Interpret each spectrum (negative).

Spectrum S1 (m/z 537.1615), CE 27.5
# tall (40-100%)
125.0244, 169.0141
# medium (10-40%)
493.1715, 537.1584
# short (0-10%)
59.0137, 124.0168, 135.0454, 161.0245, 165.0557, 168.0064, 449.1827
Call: Ion C25H29O13-, likely [M-H]- of C25H30O13; structure open.
Peak assignments: m/z 59.0137 C2H3O2-; m/z 125.0244 C6H5O3-; m/z 135.0454 C8H7O2-; m/z 161.0245 C9H5O3-; m/z 165.0557 C9H9O3-; m/z 169.0141 C7H5O5-; m/z 449.1827 C23H29O9- (loss of C2O4); m/z 493.1715 C24H29O11- (loss of CO2); m/z 537.1584 precursor

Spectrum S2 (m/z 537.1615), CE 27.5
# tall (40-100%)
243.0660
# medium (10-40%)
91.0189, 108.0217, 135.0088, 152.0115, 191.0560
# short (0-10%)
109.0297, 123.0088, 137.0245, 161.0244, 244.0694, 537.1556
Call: Ion C25H29O13-, likely [M-H]- of C25H30O13; structure open.
Peak assignments: m/z 108.0217 C6H4O2-•; m/z 109.0297 C6H5O2-; m/z 137.0245 C7H5O3-; m/z 152.0115 C7H4O4-•; m/z 161.0244 C9H5O3-; m/z 191.0560 C7H11O6-; m/z 243.0660 C14H11O4-

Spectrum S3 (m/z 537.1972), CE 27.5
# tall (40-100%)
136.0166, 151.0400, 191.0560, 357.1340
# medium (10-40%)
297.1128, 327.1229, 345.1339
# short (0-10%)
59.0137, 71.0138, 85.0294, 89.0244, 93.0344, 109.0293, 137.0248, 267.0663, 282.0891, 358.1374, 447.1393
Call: The ion is C26H33O12-. Class: Lignan glycosides.
Peak assignments: m/z 59.0137 C2H3O2-; m/z 71.0138 C3H3O2-; m/z 85.0294 C4H5O2-; m/z 89.0244 C3H5O3-; m/z 93.0344 C6H5O-; m/z 109.0293 C6H5O2-; m/z 136.0166 C7H4O3-•; m/z 137.0248 C7H5O3-; m/z 151.0400 C8H7O3-; m/z 191.0560 C7H11O6-; m/z 267.0663 C16H11O4-; m/z 297.1128 C18H17O4-; m/z 345.1339 C19H21O6-; m/z 357.1340 C20H21O6-

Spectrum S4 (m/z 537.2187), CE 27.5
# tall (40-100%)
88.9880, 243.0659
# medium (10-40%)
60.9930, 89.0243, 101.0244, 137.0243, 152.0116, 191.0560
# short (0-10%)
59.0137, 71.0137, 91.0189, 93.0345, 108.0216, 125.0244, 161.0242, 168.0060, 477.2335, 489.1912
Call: Best ion formula, uncertain: C23H37O14-.
Peak assignments: m/z 59.0137 C2H3O2-; m/z 60.9930 CHO3-; m/z 71.0137 C3H3O2-; m/z 88.9880 C2HO4-; m/z 89.0243 C3H5O3-; m/z 93.0345 C6H5O-; m/z 101.0244 C4H5O3-; m/z 125.0244 C6H5O3-; m/z 137.0243 C7H5O3-; m/z 152.0116 C7H4O4-•; m/z 161.0242 C9H5O3-; m/z 191.0560 C7H11O6-; m/z 243.0659 C14H11O4-

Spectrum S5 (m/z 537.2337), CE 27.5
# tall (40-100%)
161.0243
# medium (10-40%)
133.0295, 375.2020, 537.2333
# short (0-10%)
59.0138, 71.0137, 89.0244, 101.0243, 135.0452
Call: The ion is C27H37O11-.
Peak assignments: m/z 59.0138 C2H3O2-; m/z 71.0137 C3H3O2-; m/z 89.0244 C3H5O3-; m/z 101.0243 C4H5O3-; m/z 133.0295 C8H5O2-; m/z 135.0452 C8H7O2-; m/z 161.0243 C9H5O3-; m/z 375.2020 C18H31O8-; m/z 537.2333 precursor

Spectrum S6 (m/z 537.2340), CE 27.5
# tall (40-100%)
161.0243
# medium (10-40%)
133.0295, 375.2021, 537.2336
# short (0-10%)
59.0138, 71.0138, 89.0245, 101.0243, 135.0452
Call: The ion is C27H37O11-.
Peak assignments: m/z 59.0138 C2H3O2-; m/z 71.0138 C3H3O2-; m/z 89.0245 C3H5O3-; m/z 101.0243 C4H5O3-; m/z 133.0295 C8H5O2-; m/z 135.0452 C8H7O2-; m/z 161.0243 C9H5O3-; m/z 375.2021 C18H31O8-; m/z 537.2336 precursor

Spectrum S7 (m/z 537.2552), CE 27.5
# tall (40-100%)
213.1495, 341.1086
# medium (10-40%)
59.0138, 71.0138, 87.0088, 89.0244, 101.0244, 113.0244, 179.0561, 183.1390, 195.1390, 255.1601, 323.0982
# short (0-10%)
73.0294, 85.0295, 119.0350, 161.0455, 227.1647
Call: Ion C24H41O13-, likely [M-H]- of C24H42O13; structure open.
Peak assignments: m/z 59.0138 C2H3O2-; m/z 71.0138 C3H3O2-; m/z 73.0294 C3H5O2-; m/z 85.0295 C4H5O2-; m/z 87.0088 C3H3O3-; m/z 89.0244 C3H5O3-; m/z 101.0244 C4H5O3-; m/z 113.0244 C5H5O3-; m/z 119.0350 C4H7O4-; m/z 161.0455 C6H9O5-; m/z 179.0561 C6H11O6-; m/z 183.1390 C11H19O2-; m/z 195.1390 C12H19O2-; m/z 213.1495 C12H21O3-; m/z 227.1647 C13H23O3-; m/z 255.1601 C14H23O4-; m/z 323.0982 C12H19O10-; m/z 341.1086 C12H21O11-

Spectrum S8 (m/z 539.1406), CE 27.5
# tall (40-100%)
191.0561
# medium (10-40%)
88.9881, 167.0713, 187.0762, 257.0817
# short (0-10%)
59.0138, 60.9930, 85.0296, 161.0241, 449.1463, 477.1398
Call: Best ion formula, uncertain: C24H27O14-.
Peak assignments: m/z 59.0138 C2H3O2-; m/z 60.9930 CHO3-; m/z 85.0296 C4H5O2-; m/z 88.9881 C2HO4-; m/z 161.0241 C9H5O3-; m/z 167.0713 C9H11O3-; m/z 187.0762 C12H11O2-; m/z 191.0561 C7H11O6-; m/z 257.0817 C15H13O4-; m/z 449.1463 C22H25O10- (loss of C2H2O4); m/z 477.1398 C23H25O11- (loss of CH2O3)

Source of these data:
Organism listed for the study: Nyssa sinensis
MS platform: Q Exactive
Study: Reference metabolome of Nyssa sinensis, several tissues, redundant spectra removed
